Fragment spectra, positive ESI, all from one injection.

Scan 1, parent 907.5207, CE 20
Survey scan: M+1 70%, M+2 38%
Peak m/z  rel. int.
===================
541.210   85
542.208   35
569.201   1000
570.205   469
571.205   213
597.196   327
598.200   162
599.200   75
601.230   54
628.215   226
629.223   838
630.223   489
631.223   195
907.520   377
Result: Not annotated. It comes off at 274 s.

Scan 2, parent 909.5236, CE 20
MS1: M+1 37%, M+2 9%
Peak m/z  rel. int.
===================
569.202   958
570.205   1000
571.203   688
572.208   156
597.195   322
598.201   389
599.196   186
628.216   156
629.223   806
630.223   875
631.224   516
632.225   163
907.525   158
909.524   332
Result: No confident match or formula. It comes off at 274 s.

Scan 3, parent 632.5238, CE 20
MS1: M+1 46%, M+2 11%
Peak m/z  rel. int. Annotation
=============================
109.101   167       C8H13+
121.103   170
123.117   91        C9H15+
135.117   122
161.132   113       C12H17+
261.221   190       C18H29O+
335.256   790       C21H35O3+
336.260   222
337.273   1000      C21H37O3+
338.276   181
339.284   72
597.493   290
598.487   125       C38H64NO4+ (loss of CH6O)
615.496   169       C39H67O5+ (loss of NH3)
Result: Level 3: DG 18:2_18:3 | C39H66O5 | [M+NH4]+. It comes off at 276 s.

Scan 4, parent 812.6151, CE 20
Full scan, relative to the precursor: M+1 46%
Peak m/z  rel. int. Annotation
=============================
184.073   1000      C5H15NO4P+
185.073   45
185.083   32
812.610   179       C46H87NO8P+ (precursor)
Result: PC 38:3, C46H86NO8P, [M+H]+; phosphatidylcholine by its class-specific fragments. It comes off at 277 s.

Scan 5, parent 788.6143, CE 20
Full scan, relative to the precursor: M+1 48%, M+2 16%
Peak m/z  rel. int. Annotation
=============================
184.048   22
184.074   1000      C5H15NO4P+
185.076   66
788.616   241       C44H87NO8P+ (precursor)
Result: phosphatidylcholine; PC 36:1; C44H86NO8P; [M+H]+. It comes off at 291 s.

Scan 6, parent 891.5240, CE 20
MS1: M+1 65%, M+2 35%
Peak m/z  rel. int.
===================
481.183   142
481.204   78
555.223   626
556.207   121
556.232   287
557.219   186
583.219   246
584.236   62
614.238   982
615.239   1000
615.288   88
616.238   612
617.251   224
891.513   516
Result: No confident match or formula. It comes off at 301 s.

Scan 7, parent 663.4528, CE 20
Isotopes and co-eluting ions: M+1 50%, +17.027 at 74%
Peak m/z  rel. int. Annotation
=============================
327.076   87        C18H16O4P+
383.138   232       C22H24O4P+
383.158   69
384.138   107
439.200   596       C26H32O4P+
440.209   214
495.265   1000      C30H40O4P+ (loss of C12H24)
496.249   115
496.267   383
551.328   510       C34H48O4P+ (loss of C8H16)
552.335   204
607.392   408       C38H56O4P+ (loss of C4H8)
608.394   170
663.459   146       C42H64O4P+ (precursor)
Result: Putatively Tris(2,4-di-tert-butylphenyl)phosphate (C42H63O4P, [M+H]+): CC(C)(C)c1ccc(OP(=O)(Oc2ccc(C(C)(C)C)cc2C(C)(C)C)Oc2ccc(C(C)(C)C)cc2C(C)(C)C)c(C(C)(C)C)c1. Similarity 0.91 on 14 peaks. It comes off at 306 s.

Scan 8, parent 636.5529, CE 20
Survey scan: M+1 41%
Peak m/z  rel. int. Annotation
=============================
109.102   76        C8H13+
121.067   48
123.116   44        C9H15+
135.116   51
149.133   71        C11H17+
263.245   60
337.274   802       C21H37O3+
338.278   176
339.288   1000      C21H39O3+
340.292   192
601.491   97
601.516   430       C39H69O4+ (loss of H2O + NH3)
602.526   204
603.532   43
Result: Lipid: DG 18:1_18:2 (C39H70O5, [M+NH4]+). It comes off at 312 s.

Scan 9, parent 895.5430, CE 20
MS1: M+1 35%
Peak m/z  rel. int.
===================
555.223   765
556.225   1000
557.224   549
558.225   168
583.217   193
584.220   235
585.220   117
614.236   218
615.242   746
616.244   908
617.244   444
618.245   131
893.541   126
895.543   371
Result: Unknown. It comes off at 315 s.

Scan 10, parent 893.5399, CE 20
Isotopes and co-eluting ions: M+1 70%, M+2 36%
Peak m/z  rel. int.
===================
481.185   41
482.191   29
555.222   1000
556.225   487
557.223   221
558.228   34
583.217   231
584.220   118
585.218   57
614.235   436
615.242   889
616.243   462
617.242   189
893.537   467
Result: No annotation. It comes off at 316 s.

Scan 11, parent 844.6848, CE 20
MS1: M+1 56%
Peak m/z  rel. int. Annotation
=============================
262.252   244       C18H32N+
263.244   68
280.263   221       C18H34NO+
281.268   50
298.272   110       C18H36NO2+
384.377   46
646.615   202       C42H80NO3+ (loss of C6H14O7)
647.619   88
664.621   933       C42H82NO4+ (loss of C6H12O6)
665.624   467       C46H81O2+ (loss of C2H13NO8)
666.637   103       C42H84NO4+ (loss of C6H10O6)
682.633   1000      C42H84NO5+ (loss of C6H10O5)
683.634   517       C46H83O3+ (loss of C2H11NO7)
684.640   112
Result: Likely formula C48H93NO10 ([M+H]+, ion C48H94NO10+). Class: Sphingolipids. Estimated probability 0.98. It comes off at 320 s.

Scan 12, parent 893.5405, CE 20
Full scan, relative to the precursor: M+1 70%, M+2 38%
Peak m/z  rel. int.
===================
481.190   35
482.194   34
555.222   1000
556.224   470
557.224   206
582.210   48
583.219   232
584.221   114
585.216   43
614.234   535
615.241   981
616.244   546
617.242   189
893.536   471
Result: Unknown. It comes off at 322 s.

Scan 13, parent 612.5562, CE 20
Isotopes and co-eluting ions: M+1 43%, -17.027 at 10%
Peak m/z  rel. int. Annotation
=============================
109.100   40
239.239   77        C16H31O+
257.254   29
265.252   56        C18H33O+
313.182   32
313.260   365
313.276   620
314.285   150       C22H36N+
337.267   33
339.286   1000      C21H39O3+
340.291   197
341.305   43        C21H41O3+
577.515   602       C37H69O4+ (loss of H2O + NH3)
578.522   316
Result: Ion formula C37H74NO5+; adduct and structure open. Class: Glycerolipids. Estimated probability 1.00. It comes off at 326 s.

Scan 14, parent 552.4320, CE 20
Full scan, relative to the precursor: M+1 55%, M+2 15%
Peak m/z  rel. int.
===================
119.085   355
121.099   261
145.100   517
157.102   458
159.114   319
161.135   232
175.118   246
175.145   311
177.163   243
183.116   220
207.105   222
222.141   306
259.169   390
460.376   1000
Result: Unknown. It comes off at 332 s.

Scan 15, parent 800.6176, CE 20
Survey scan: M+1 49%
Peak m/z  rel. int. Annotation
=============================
109.101   42        C8H13+
123.114   44
203.172   24
306.283   30
659.597   1000      C43H79O4+ (loss of C2H8NO4P)
660.600   514       C39H83NO4P+ (loss of C6H4O4)
661.600   117
800.611   63        C45H87NO8P+ (precursor)
Result: Lipid: PE 40:2 (C45H86NO8P, [M+H]+). It comes off at 333 s.

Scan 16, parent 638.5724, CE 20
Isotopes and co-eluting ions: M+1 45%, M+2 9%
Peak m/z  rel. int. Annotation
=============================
109.103   81
121.102   95
149.130   69
337.257   178
337.273   602       C21H37O3+
338.274   178
339.283   206
339.297   66
340.293   79
341.305   553       C21H41O3+
342.312   86
603.532   1000      C39H71O4+ (loss of H2O + NH3)
604.538   309
605.544   69
Result: [M+NH4]+ of DG 18:0_18:2, C39H72O5 (rule-based lipid annotation). It comes off at 336 s.

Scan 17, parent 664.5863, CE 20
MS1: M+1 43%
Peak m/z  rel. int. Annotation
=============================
109.101   112       C8H13+
123.115   61
135.116   62
275.272   70        C20H35+
337.273   960       C21H37O3+
338.276   151
367.319   1000      C23H43O3+
368.326   217
369.317   66
629.546   689       C41H73O4+ (loss of H2O + NH3)
630.505   64
630.556   293
647.556   154       C41H75O5+ (loss of NH3)
657.230   99
Result: diacylglycerol; DG 18:2_20:1; C41H74O5; [M+NH4]+. Double-bond positions are not determined. It comes off at 339 s.

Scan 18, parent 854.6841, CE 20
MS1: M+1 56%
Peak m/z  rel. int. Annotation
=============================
109.101   29
135.118   44
147.118   65        C11H15+
149.132   38
161.129   75
175.147   28
189.164   33
203.179   26
243.209   47        C18H27+
257.224   24
395.366   88        C29H47+
397.382   1000      C29H49+
398.385   345
399.389   29
Result: Likely formula C53H88O7 ([M+NH4]+, ion C53H92NO7+). Class: Steroids and steroid derivatives. Estimated probability 0.94. It comes off at 343 s.
Candidates for C53H88O7 [M+NH4]+, with the chance of each: 0.15 CCCCCC=CCC=CCC=CCCCCC(=O)OCC1OC(OC2CCC3(C)C(=CCC4C3CCC3(C)C(C(C)CCC(CC)C(C)C)CCC43)C2)C(O)C(O)C1O (in silico); 0.85 none of these

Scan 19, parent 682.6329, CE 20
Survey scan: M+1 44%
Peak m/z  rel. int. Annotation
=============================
111.113   100
245.222   42
262.250   326
263.236   64        C18H31O+
263.246   32
280.264   387       C18H34NO+
281.264   63
298.273   202       C18H36NO2+
646.621   174
647.606   58
664.624   1000      C42H82NO4+ (loss of H2O)
665.626   371
666.628   115
682.630   387       C42H84NO5+ (precursor)
Result: Likely formula C42H83NO5 ([M+H]+, ion C42H84NO5+). Estimated probability 0.98. It comes off at 344 s.

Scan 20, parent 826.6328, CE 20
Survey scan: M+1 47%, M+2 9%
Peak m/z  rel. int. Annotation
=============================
184.067   30
491.421   20
549.393   35
685.612   1000      C45H81O4+ (loss of C2H8NO4P)
686.616   684       C41H85NO4P+ (loss of C6H4O4)
687.591   48        C44H79O5+ (loss of C3H10NO3P)
687.627   63        C45H83O4+ (loss of C2H6NO4P)
755.529   53
811.740   45
826.638   51        C47H89NO8P+ (precursor)
Result: PE 42:3, C47H88NO8P, [M+H]+; phosphatidylethanolamine by its class-specific fragments. Sum composition; the individual chains are not resolved. It comes off at 346 s.

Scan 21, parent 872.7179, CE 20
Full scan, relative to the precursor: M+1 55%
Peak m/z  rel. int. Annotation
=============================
262.253   147       C18H32N+
263.243   82
280.263   233       C18H34NO+
298.273   148       C18H36NO2+
593.278   138
594.267   67
674.649   131       C44H84NO3+ (loss of C6H14O7)
675.646   49        C48H83O+ (loss of C2H15NO9)
692.655   930       C44H86NO4+ (loss of C6H12O6)
693.660   500
694.658   120
710.664   1000      C44H88NO5+ (loss of C6H10O5)
711.664   575       C48H87O3+ (loss of C2H11NO7)
712.675   109       C44H90NO5+ (loss of C6H8O5)
Result: Likely formula C50H97NO10 ([M+H]+, ion C50H98NO10+). Estimated probability 0.98. It comes off at 348 s.

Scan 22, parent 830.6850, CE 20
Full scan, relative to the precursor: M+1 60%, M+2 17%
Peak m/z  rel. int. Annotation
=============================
139.144   113
147.118   93        C11H15+
161.136   69
175.149   75        C13H19+
255.212   113       C19H27+
257.231   89
297.244   93        C18H33O3+
297.262   140
383.272   118       C29H35+
395.322   100
395.366   1000      C29H47+
396.369   342
397.384   165       C29H49+
401.284   149       C29H37O+
Result: Likely formula C51H88O7 ([M+NH4]+, ion C51H92NO7+). Estimated probability 0.99. It comes off at 355 s.
Candidates for C51H88O7 [M+NH4]+, with the chance of each: 0.30 16:0-Glc-Stigmasterol, CCCCCCCCCCCCCCCC(=O)OCC1OC(OC2CCC3(C)C(=CCC4C3CCC3(C)C(C(C)C=CC(CC)C(C)C)CCC43)C2)C(O)C(O)C1O; 0.11 Isofucosterol 3-O-[6-O-Hexadecanoyl-b-glucopyranoside], CC=C(CCC(C)C1CCC2C3CC=C4CC(OC5OC(COC(=O)CCCCCCCCCCCCCCC)C(O)C(O)C5O)CCC4(C)C3CCC12C)C(C)C; 0.07 CCCCCCCCCCCCCCCCC(=O)OCC1OC(OC2CCC3(C)C(=CCC4C3CCC3(C)C(C(C)C=CC(C)C(C)C)CCC43)C2)C(O)C(O)C1O; 0.06 cholesteryl 6-O-oleoyl-glucoside, CCCCCCCCC=CCCCCCCCC(=O)OCC1OC(OC2CCC3(C)C(=CCC4C3CCC3(C)C(C(C)CCCC(C)C)CCC43)C2)C(O)C(O)C1O; 0.05 C=C(C)C(CC)CCC(C)C1CCC2C3CC=C4CC(OC5OC(COC(=O)CCCCCCCCCCCCCCC)C(O)C(O)C5O)CCC4(C)C3CCC12C; 0.41 none of these

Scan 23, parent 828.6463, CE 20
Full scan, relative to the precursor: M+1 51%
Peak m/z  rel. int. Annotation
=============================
306.279   27
687.628   1000      C45H83O4+ (loss of C2H8NO4P)
688.631   483
689.631   168
828.648   77        C47H91NO8P+ (precursor)
Result: PE 42:2, C47H90NO8P, [M+H]+; phosphatidylethanolamine by its class-specific fragments. Sum composition; the individual chains are not resolved. It comes off at 363 s.

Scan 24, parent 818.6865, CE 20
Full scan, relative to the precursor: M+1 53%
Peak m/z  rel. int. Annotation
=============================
135.109   34
135.118   46
147.117   68        C11H15+
161.135   72
175.148   43        C13H19+
243.209   38        C18H27+
257.229   37
273.258   38        C20H33+
299.271   36        C22H35+
383.284   46
383.367   1000      C28H47+
384.369   293
401.286   92
402.295   31
Result: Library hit: Glucopyranoside, (3beta,24R)-ergost-5-en-3-yl, 6-hexadecanoate; C50H88O7; [M+NH4]+; CCCCCCCCCCCCCCCC(=O)OCC1OC(OC2CCC3(C)C(=CCC4C3CCC3(C)C(C(C)CCC(C)C(C)C)CCC43)C2)C(O)C(O)C1O. Chain, branch and double-bond positions are not determined. It comes off at 364 s.

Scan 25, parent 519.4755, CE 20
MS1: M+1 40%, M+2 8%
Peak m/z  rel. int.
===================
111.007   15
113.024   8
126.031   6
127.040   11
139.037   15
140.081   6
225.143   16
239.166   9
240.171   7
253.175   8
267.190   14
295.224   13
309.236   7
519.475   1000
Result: No confident match or formula. It comes off at 366 s.

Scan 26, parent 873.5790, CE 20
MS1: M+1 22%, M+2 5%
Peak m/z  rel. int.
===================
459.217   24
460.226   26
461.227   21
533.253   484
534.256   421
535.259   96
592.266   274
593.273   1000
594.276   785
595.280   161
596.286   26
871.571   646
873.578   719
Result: No annotation. It comes off at 368 s.

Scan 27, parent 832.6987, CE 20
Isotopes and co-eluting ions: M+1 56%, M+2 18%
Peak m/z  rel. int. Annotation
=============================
135.117   50
147.116   55        C11H15+
149.131   36        C11H17+
161.133   64        C12H17+
175.147   37        C13H19+
189.164   32        C14H21+
203.178   32        C15H23+
243.212   30        C18H27+
257.226   31        C19H29+
383.281   33
397.381   1000      C29H49+
398.385   308
399.391   39
401.288   75        C22H41O6+
Result: [M+NH4]+, C51H90O7, CCCCCCCCCCCCCCCC(=O)OCC1OC(OC2CCC3(C)C(=CCC4C3CCC3(C)C(C(C)CCC(CC)C(C)C)CCC43)C2)C(O)C(O)C1O, Sitoindoside I [level 2] The spectrum does not place double bonds or branches. Compound class: Lipids and lipid-like molecules > Steroids and steroid derivatives. It comes off at 374 s.

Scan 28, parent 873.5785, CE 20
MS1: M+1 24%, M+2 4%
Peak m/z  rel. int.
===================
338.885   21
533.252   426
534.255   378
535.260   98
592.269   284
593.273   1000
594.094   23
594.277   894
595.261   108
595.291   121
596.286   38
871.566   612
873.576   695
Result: Unknown. It comes off at 376 s.

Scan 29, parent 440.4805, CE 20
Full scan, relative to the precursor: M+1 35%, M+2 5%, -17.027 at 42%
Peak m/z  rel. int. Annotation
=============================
111.118   237       C8H15+
125.132   73        C9H17+
139.149   28
153.164   21
185.120   27
190.827   25
405.153   22
423.336   24
423.455   1000      C29H59O+ (loss of NH3)
423.965   31
424.459   264
424.486   30
426.466   53        C28H60NO+ (loss of CH2)
Result: Ion formula C29H62NO+; adduct and structure open. Estimated probability 0.97. It comes off at 378 s.

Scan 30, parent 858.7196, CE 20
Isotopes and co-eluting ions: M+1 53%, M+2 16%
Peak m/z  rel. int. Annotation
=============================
135.118   39
147.119   35
149.131   75        C11H17+
161.133   77        C12H17+
175.150   182
189.154   38
241.840   69
285.261   42
287.282   39
391.293   49
395.368   81        C29H47+
397.381   1000      C29H49+
398.375   140
398.393   183
Result: Sitoindoside II, CCCCCCCCC=CCCCCCCCC(=O)OCC1OC(OC2CCC3(C)C(=CCC4C3CCC3(C)C(C(C)CCC(CC)C(C)C)CCC43)C2)C(O)C(O)C1O or a close isomer (C53H92O7, [M+NH4]+). Estimated probability 0.92. It comes off at 382 s.
Candidates for C53H92O7 [M+NH4]+, with the chance of each: 0.38 Sitoindoside II, CCCCCCCCC=CCCCCCCCC(=O)OCC1OC(OC2CCC3(C)C(=CCC4C3CCC3(C)C(C(C)CCC(CC)C(C)C)CCC43)C2)C(O)C(O)C1O; 0.62 none of these

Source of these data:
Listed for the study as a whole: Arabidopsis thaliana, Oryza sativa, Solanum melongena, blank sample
Instrument: Waters XEVO-G2QTOF
Title: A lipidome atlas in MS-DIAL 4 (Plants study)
